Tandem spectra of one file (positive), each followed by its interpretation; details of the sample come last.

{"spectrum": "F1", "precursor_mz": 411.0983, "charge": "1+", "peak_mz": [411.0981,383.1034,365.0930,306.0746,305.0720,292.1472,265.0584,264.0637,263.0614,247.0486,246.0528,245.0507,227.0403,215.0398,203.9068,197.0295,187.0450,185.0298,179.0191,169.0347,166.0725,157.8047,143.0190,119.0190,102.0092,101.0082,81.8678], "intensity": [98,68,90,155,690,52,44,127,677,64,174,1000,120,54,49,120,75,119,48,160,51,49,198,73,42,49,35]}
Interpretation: Unassigned. tR 24 s.

{"spectrum": "F2", "precursor_mz": 126.0550, "charge": "1+", "peak_mz": [126.0550,109.0478,109.0285,108.0444,107.0604,102.9703,98.0601,97.0285,84.9598,84.0446,81.0337,80.0497,69.0338,56.9653,55.0183], "intensity": [1000,59,178,792,26,14,19,30,174,13,109,100,20,9,8], "annotation": ["C6H8NO2+ (precursor)","","C6H5O2+ (NH3 lost)","C6H6NO+ (H2O lost)","","","","","","","C5H5O+ (CH3NO lost)","C5H6N+ (CH2O2 lost)","","",""]}
Interpretation: Ion formula C6H8NO2+; adduct and structure open. tR 24 s.

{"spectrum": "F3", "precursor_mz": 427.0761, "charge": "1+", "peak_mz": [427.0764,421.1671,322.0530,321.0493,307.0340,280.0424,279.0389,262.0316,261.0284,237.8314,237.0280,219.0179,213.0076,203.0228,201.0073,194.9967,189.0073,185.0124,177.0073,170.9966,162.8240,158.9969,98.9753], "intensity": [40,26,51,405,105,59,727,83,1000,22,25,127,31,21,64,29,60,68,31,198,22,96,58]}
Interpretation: No annotation. tR 25 s.

{"spectrum": "F4", "precursor_mz": 120.0808, "charge": "1+", "peak_mz": [120.0809,104.0577,103.0543,102.0549,97.0077,94.0652,93.0700,92.0496,91.0543,85.0286,84.9598,79.0546,74.0604,61.0401,60.0769,59.0735,59.0690,56.0500], "intensity": [1000,17,175,8,9,9,77,6,21,6,6,8,22,28,5,6,5,12], "annotation": ["C8H10N+ (precursor)","","C8H7+ (NH3 lost)","","","C6H8N+ (C2H2 lost)","C7H9+ (HCN lost)","","C7H7+ (CH3N lost)","","","C6H7+ (C2H3N lost)","","","","","","C3H6N+ (C5H4 lost)"]}
Interpretation: Ion formula C8H10N+; adduct and structure open. tR 29 s.

{"spectrum": "F5", "precursor_mz": 220.1181, "charge": "1+", "peak_mz": [220.1181,203.1108,202.1074,185.1003,184.0969,174.1126,166.0864,160.0968,156.1019,142.0864,124.0758,116.0343,113.0598,103.0754,100.0394,98.0237,95.0492,91.0584,90.0550,87.0806,86.0966,85.0650,73.0287,72.0447,70.0291,69.0702,67.0546,59.0496,57.0704], "intensity": [310,34,325,24,248,36,28,19,16,65,114,158,18,65,13,68,38,35,1000,18,21,65,25,87,22,34,22,23,22], "annotation": ["C9H18NO5+ (precursor)","","C9H16NO4+ (H2O lost)","","C9H14NO3+ (2 H2O lost)","C8H16NO3+ (CH2O2 lost)","C9H12NO2+ (3 H2O lost)","C7H14NO3+ (piece *CNC(=O)C(O)C(C)(C)CO)","C8H14NO2+ (CH2O2 + H2O lost)","C7H12NO2+ (C2H6O3 lost)","C7H10NO+ (C2H8O4 lost)","C4H6NO3+ (piece *C(=O)NCCC(=O)O)","C6H9O2+ (C3H9NO3 lost)","C5H11O2+ (piece *C(O)C(C)(C)CO)","C4H6NO2+ (C5H12O3 lost)","C4H4NO2+ (C5H14O3 lost)","C6H7O+ (C3H11NO4 lost)","","C3H8NO2+ (C6H10O3 lost)","C5H11O+ (C4H7NO4 lost)","C5H12N+ (C4H6O5 lost)","C5H9O+ (C4H9NO4 lost)","C3H5O2+ (C6H13NO3 lost)","C3H6NO+ (C6H12O4 lost)","C3H4NO+ (C6H14O4 lost)","C5H9+ (C4H9NO5 lost)","C5H7+ (C4H11NO5 lost)","C3H7O+ (C6H11NO4 lost)","C4H9+ (C5H9NO5 lost)"]}
Interpretation: pantothenic acid, C9H17NO5, [M+H]+, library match (level 2). SMILES CC(C)(CO)C(O)C(=O)NCCC(=O)O. Belongs to Organic oxygen compounds > Organooxygen compounds. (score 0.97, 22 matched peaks). tR 30 s.

{"spectrum": "F6", "precursor_mz": 357.2138, "charge": "1+", "peak_mz": [357.2133,258.1447,241.1379,240.1344,223.1074,222.1235,179.0552,133.0496,130.1054,129.1023,97.9405,84.0810], "intensity": [480,190,42,413,56,155,77,91,51,1000,32,265], "annotation": ["C16H29N4O5+ (precursor)","C11H20N3O4+ (C5H9NO lost)","","C11H18N3O3+ (C5H11NO2 lost)","C11H15N2O3+ (C5H14N2O2 lost)","C11H16N3O2+ (C5H13NO3 lost)","","C5H9O4+","","C6H13N2O+","","C5H10N+"]}
Interpretation: Ion formula C16H29N4O5+; adduct and structure open. tR 31 s.
Ranked candidates: Glu-Lys-Val, CC(C)C(NC(=O)C(CCCCN)NC(=O)C(N)CCC(=O)O)C(=O)O as [M+H-H2O]+, p=17%; CC(C)C(NC(=O)C(CCCCN)NC(=O)C1CCC(=O)N1)C(=O)O as [M+H]+ (in silico), p=11%; not listed, p=72%

{"spectrum": "F7", "precursor_mz": 227.1026, "charge": "1+", "peak_mz": [227.1027,216.0751,209.1651,209.0918,208.0967,181.0970,165.8502,131.0657,127.0392,126.0551,121.9156,121.1016,117.0740,116.0707,109.1011,100.1122,97.0285,91.0627,86.0965,85.0479,84.0809,84.0445,81.0701,81.0336,79.0438,70.0655,57.0704], "intensity": [247,26,42,98,44,131,27,27,30,26,26,42,66,1000,35,109,31,22,87,42,41,480,42,26,23,296,23], "annotation": ["C10H15N2O4+ (precursor)","","","C10H13N2O3+ (H2O lost)","","C9H13N2O2+ (CH2O2 lost)","","","","C6H8NO2+ (C4H7NO2 lost)","","","","C5H10NO2+ (C5H5NO2 lost)","","","","","C5H12N+ (C5H3NO4 lost)","","C5H10N+ (C5H5NO4 lost)","C4H6NO+ (piece *C1CCC(=O)N1)","","","","C4H8N+ pyrrolinium (proline/pyrrolidine immonium)",""]}
Interpretation: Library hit: PyroGlu-Pro; C10H14N2O4; [M+H]+; O=C1CCC(C(=O)N2CCCC2C(=O)O)N1. Class: Organic acids and derivatives / Carboxylic acids and derivatives. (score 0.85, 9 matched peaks). tR 31 s.

{"spectrum": "F8", "precursor_mz": 130.0864, "charge": "1+", "peak_mz": [130.0864,120.0238,113.9638,113.0597,112.0759,111.0443,107.9504,106.9631,102.0913,102.0219,98.0600,97.0078,95.0492,90.9032,90.0551,89.9400,88.9527,88.0759,86.0966,86.0602,85.0650,85.0479,85.0286,84.0810,84.0446,83.0493,82.0652,72.9375,71.9296,71.0495,70.0655,67.0546,60.0448,57.0340,56.0500,55.0548], "intensity": [645,60,88,123,222,111,185,83,77,92,99,204,116,68,189,130,244,113,199,87,71,71,96,500,1000,246,79,86,96,268,104,135,107,121,81,157], "annotation": ["C6H12NO2+ (precursor)","","","C6H9O2+ (NH3 lost)","C6H10NO+ (H2O lost)","","","","C5H12NO+ (CO lost)","","C5H8NO+ (CH4O lost)","","C6H7O+ (H2O + NH3 lost)","","C3H8NO2+ (C3H4 lost)","","","C4H10NO+ (C2H2O lost)","C5H12N+ (CO2 lost)","C4H8NO+ (C2H4O lost)","C5H9O+ (CH3NO lost)","","C4H5O2+ (C2H7N lost)","C5H10N+ (CH2O2 lost)","C4H6NO+ (C2H6O lost)","C5H7O+ (CH5NO lost)","C5H8N+ (CH4O2 lost)","","","C4H7O+ (C2H5NO lost)","C4H8N+ (C2H4O2 lost)","C5H7+ (CH5NO2 lost)","C2H6NO+ (C4H6O lost)","C3H5O+ (C3H7NO lost)","C3H6N+ (C3H6O2 lost)","C4H7+ (C2H5NO2 lost)"]}
Interpretation: Likely formula C6H11NO2 ([M+H]+, ion C6H12NO2+). tR 33 s.
Ranked candidates for C6H11NO2 [M+H]+: vigabatrin, C=CC(N)CCC(=O)O, p=7%; 2-iminohexanoic acid, CCCCC(=N)C(=O)O, p=4%; 2-imino-3-methylpentanoic acid, CCC(C)C(=N)C(=O)O, p=4%; not listed, p=85%

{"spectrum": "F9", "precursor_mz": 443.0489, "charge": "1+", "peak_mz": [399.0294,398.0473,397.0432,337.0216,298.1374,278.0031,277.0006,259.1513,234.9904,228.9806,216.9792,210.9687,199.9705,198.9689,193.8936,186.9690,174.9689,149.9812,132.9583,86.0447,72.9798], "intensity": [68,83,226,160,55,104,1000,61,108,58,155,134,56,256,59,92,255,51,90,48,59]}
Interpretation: No confident match or formula. tR 34 s.

{"spectrum": "F10", "precursor_mz": 232.1545, "charge": "1+", "peak_mz": [232.1545,174.0842,173.0809,144.1020,86.0319,85.0286,71.0494,60.0813], "intensity": [459,12,163,22,46,1000,17,114], "annotation": ["C11H22NO4+ (precursor)","","C8H13O4+ (C3H9N lost)","C7H14NO2+ (C4H8O2 lost)","","C4H5O2+ (C7H17NO2 lost)","C4H7O+ (C7H15NO3 lost)","C3H10N+ (C8H12O4 lost)"]}
Interpretation: Lipid CAR 4:0 (C11H21NO4, [M+H]+), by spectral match. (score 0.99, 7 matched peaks). tR 37 s.

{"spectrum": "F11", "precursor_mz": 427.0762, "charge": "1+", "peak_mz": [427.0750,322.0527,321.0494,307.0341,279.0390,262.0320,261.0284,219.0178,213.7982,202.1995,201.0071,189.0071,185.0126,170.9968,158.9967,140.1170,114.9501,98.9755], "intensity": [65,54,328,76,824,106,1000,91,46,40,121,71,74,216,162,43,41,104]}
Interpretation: No annotation. tR 37 s.

{"spectrum": "F12", "precursor_mz": 258.1102, "charge": "1+", "peak_mz": [258.1102,184.0733,157.8688,133.8634,128.8733,124.9999,121.9007,105.1108,104.1071,86.0965,81.0337,75.1001,74.0967,65.0950,60.0813], "intensity": [209,58,24,23,23,91,23,26,1000,46,28,33,258,19,34], "annotation": ["C8H21NO6P+ (precursor)","C5H15NO4P+ (C3H6O2 lost)","","","","C2H6O4P+ (C6H15NO2 lost)","","","C5H14NO+ (C3H7O5P lost)","C5H12N+ (C3H9O6P lost)","","","","","C3H10N+ (C5H11O6P lost)"]}
Interpretation: [M]+ of Glycero-3-phosphocholine (C8H21NO6P); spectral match. C[N+](C)(C)CCOP(=O)(O)OCC(O)CO. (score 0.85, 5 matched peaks). tR 38 s.

{"spectrum": "F13", "precursor_mz": 195.1128, "charge": "1+", "peak_mz": [195.1130,179.0703,172.9780,152.0707,150.0917,150.0551,147.8100,140.0454,135.1168,135.0442,131.9512,121.0650,121.0478,121.0286,120.0445,109.0650,105.0701,98.0602,95.0854,91.8909,89.0599,85.9455,83.9299,80.0497,73.0288,71.0494,70.0655,69.0702,69.0452,67.0619,60.0431,58.0657,51.9406], "intensity": [639,30,22,19,42,26,17,50,19,104,40,20,84,59,1000,29,19,49,18,21,55,21,19,24,26,24,229,20,25,19,16,26,13], "annotation": ["C10H15N2O2+ (precursor)","","","","C9H12NO+ (CH3NO lost)","","","","","C8H7O2+ (C2H8N2 lost)","","","","C7H5O2+ (C3H10N2 lost)","C7H6NO+ (C3H9NO lost)","","","C5H8NO+ (C5H7NO lost)","","","","","","","","","C4H8N+ (C6H7NO2 lost)","","","","","",""]}
Interpretation: Ion formula C10H15N2O2+; adduct and structure open. tR 41 s.

{"spectrum": "F14", "precursor_mz": 100.0506, "charge": "1+", "peak_mz": [100.0506,97.0097,88.0233,88.0043,83.0857,83.0493,83.0242,82.0653,79.0181,74.0433,73.0400,72.0811,72.0559,72.0447,71.0495,69.0339,60.0449,59.0609,59.0497,58.0657,57.0704,57.0452,57.0340,56.9653,56.0500,56.0136,55.0548,55.0184,54.0344], "intensity": [550,10,14,33,15,95,97,63,24,32,1000,38,43,34,21,45,31,20,14,17,10,152,22,32,42,31,147,17,12], "annotation": ["C3H6N3O+ (precursor)","","","","","","C3H3N2O+ (NH3 lost)","","","","C2H5N2O+ (HCN lost)","","","","","","","","","","","C2H5N2+ (HNCO lost)","","","","","","",""]}
Interpretation: Likely formula C3H5N3O ([M+H]+, ion C3H6N3O+). tR 42 s.
Ranked candidates for C3H5N3O [M+H]+: cyanomethylurea, N#CCNC(N)=O, p=13%; 5-amino-1H-imidazol-4-ol, Nc1[nH]cnc1O, p=7%; N=C1OC(=N)C1N (in silico), p=6%; 4-amino-1,3-dihydroimidazol-2-one, Nc1c[nH]c(=O)[nH]1, p=5%; 2,5-dihydro-1H-1,3,5-triazin-6-one, O=C1NC=NCN1, p=5%; not listed, p=64%

{"spectrum": "F15", "precursor_mz": 212.0919, "charge": "1+", "peak_mz": [212.0918,195.1015,194.0811,185.0706,184.0870,167.0702,166.0864,157.0762,152.1435,152.0788,149.0714,148.0757,134.0601,133.1014,133.0496,111.0441,109.0650,107.0854,93.0700,88.0758,81.0338,80.0498,68.9801,59.0126,55.0548], "intensity": [531,317,962,498,406,243,225,338,219,313,388,264,517,225,329,268,275,384,343,1000,419,364,194,212,183], "annotation": ["C10H14NO4+ (precursor)","","C10H12NO3+ (H2O lost)","","","C9H11O3+ (CH3NO lost)","C9H12NO2+ (CH2O2 lost)","","","","","C9H10NO+ (CH2O2 + H2O lost)","C8H8NO+ (C2H6O3 lost)","","C5H9O4+ (C5H5N lost)","C6H7O2+ (C4H7NO2 lost)","C7H9O+ (C3H5NO3 lost)","C8H11+ (C2H3NO4 lost)","C7H9+ (C3H5NO4 lost)","C4H10NO+ (C6H4O3 lost)","C5H5O+ (C5H9NO3 lost)","C5H6N+ (C5H8O4 lost)","","C2H3O2+ (C8H11NO2 lost)","C4H7+ (C6H7NO4 lost)"]}
Interpretation: Ion formula C10H14NO4+; adduct and structure open. tR 43 s.

{"spectrum": "F16", "precursor_mz": 194.1177, "charge": "1+", "peak_mz": [194.1176,178.0857,177.1022,177.0656,176.0708,172.9776,170.9735,166.0867,159.0084,157.0487,152.0711,150.0916,149.0962,149.0708,149.0597,148.0758,141.9698,135.0442,134.0601,133.0861,131.9510,121.0285,111.0439,110.0598,109.0646,107.0492,98.0600,97.0286,89.0598,88.0763,81.0336,80.0497,73.8952,70.0654,59.0496,58.0656], "intensity": [1000,41,76,39,89,66,38,40,34,39,47,57,43,41,48,76,35,377,61,39,37,51,65,50,48,45,64,48,155,41,74,53,35,37,70,125], "annotation": ["C11H16NO2+ (precursor)","C10H12NO2+ (CH4 lost)","","","","","","C9H12NO2+ (C2H4 lost)","","","C8H10NO2+ (C3H6 lost)","C9H12NO+ (C2H4O lost)","C10H13O+ (CH3NO lost)","","C9H9O2+ (C2H7N lost)","C9H10NO+ (C2H6O lost)","","C8H7O2+ (C3H9N lost)","C8H8NO+ (C3H8O lost)","","","C7H5O2+ (C4H11N lost)","C6H7O2+ (C5H9N lost)","C6H8NO+ (C5H8O lost)","C7H9O+ (C4H7NO lost)","C7H7O+ (C4H9NO lost)","C5H8NO+ (C6H8O lost)","C5H5O2+ (C6H11N lost)","","C4H10NO+ (C7H6O lost)","C5H5O+ (C6H11NO lost)","C5H6N+ (C6H10O2 lost)","","C4H8N+ (C7H8O2 lost)","C3H7O+ (C8H9NO lost)","C3H8N+ (C8H8O2 lost)"]}
Interpretation: Ion formula C11H16NO2+; adduct and structure open. tR 48 s.
Ranked candidates: (3-carboxyphenyl)methyl-trimethylazanium, C[N+](C)(C)Cc1cccc(C(=O)O)c1 as [M]+, p=21%; (4-carboxyphenyl)methyl-trimethylazanium, C[N+](C)(C)Cc1ccc(C(=O)O)cc1 as [M]+, p=15%; 1,3-Benzodioxolylbutanamine, CCC(N)Cc1ccc2c(c1)OCO2 as [M+H]+, p=8%; C[N+](C)(C)Cc1ccc2c(c1)OCO2 as [M]+ (in silico), p=3%; not listed, p=53%

{"spectrum": "F17", "precursor_mz": 172.0972, "charge": "1+", "peak_mz": [172.0969,149.9405,148.9771,144.0657,142.1465,138.0548,131.9300,130.9666,128.1434,127.0753,127.0391,126.0913,126.0550,112.0758,111.0442,109.1013,107.9506,101.1156,100.1121,100.0758,99.0442,98.9842,98.0601,97.0648,95.0492,89.9401,86.0966,84.9598,83.0857,83.0494,81.0701,81.0337,72.0811,72.0447,71.0495,67.0547], "intensity": [233,179,170,64,88,134,138,166,118,57,220,80,288,78,119,250,61,68,1000,92,58,302,98,59,81,55,72,185,55,76,78,68,116,83,75,188], "annotation": ["C8H14NO3+ (precursor)","","","C6H10NO3+ (C2H4 lost)","","C7H8NO2+ (CH6O lost)","","","","C7H11O2+ (CH3NO lost)","C6H7O3+ (C2H7N lost)","C7H12NO+ (CH2O2 lost)","C6H8NO2+ (C2H6O lost)","C6H10NO+ (C2H4O2 lost)","C6H7O2+ (C2H7NO lost)","","","","C6H14N+ (C2O3 lost)","C5H10NO+ (C3H4O2 lost)","C5H7O2+ (C3H7NO lost)","","C5H8NO+ (C3H6O2 lost)","C6H9O+ (C2H5NO2 lost)","C6H7O+ (C2H7NO2 lost)","","C5H12N+ (C3H2O3 lost)","","C6H11+ (C2H3NO3 lost)","C5H7O+ (C3H7NO2 lost)","C6H9+ (C2H5NO3 lost)","C5H5O+ (C3H9NO2 lost)","C4H10N+ (C4H4O3 lost)","C3H6NO+ (C5H8O2 lost)","C4H7O+ (C4H7NO2 lost)","C5H7+ (C3H7NO3 lost)"]}
Interpretation: Ion formula C8H14NO3+; adduct and structure open. tR 48 s.

{"spectrum": "F18", "precursor_mz": 148.0605, "charge": "1+", "peak_mz": [148.0604,131.0605,130.9665,130.0864,130.0500,126.0551,121.0761,121.0284,119.0605,113.0593,108.0747,108.0445,107.9503,103.0583,102.0550,101.0598,94.0655,91.8918,88.9527,88.0395,85.0481,85.0286,84.0810,84.0446,83.0493,80.0495,73.0652,69.0339,62.9329,59.0497,56.0500,55.0548], "intensity": [67,39,29,69,298,83,43,14,23,16,13,116,23,21,310,30,16,20,31,15,32,40,99,1000,19,14,23,26,11,18,24,15], "annotation": ["C5H10NO4+ (precursor)","","","","C5H8NO3+ (H2O lost)","","","","","","","","","","C4H8NO2+ (CH2O2 lost)","","","","","","","C4H5O2+ (CH5NO2 lost)","","C4H6NO+ (CH2O2 + H2O lost)","","","","","","","C3H6N+ (C2H4O4 lost)",""]}
Interpretation: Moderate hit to glutamic acid, NC(CCC(=O)O)C(=O)O; C5H9NO4 as [M+H]+. The formula is firmer than the structure. Class: Organic acids and derivatives / Carboxylic acids and derivatives. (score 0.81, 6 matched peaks). tR 49 s.

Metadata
Organism or sample type: Homo sapiens
Instrument: Q Exactive
Material: human milk
Repository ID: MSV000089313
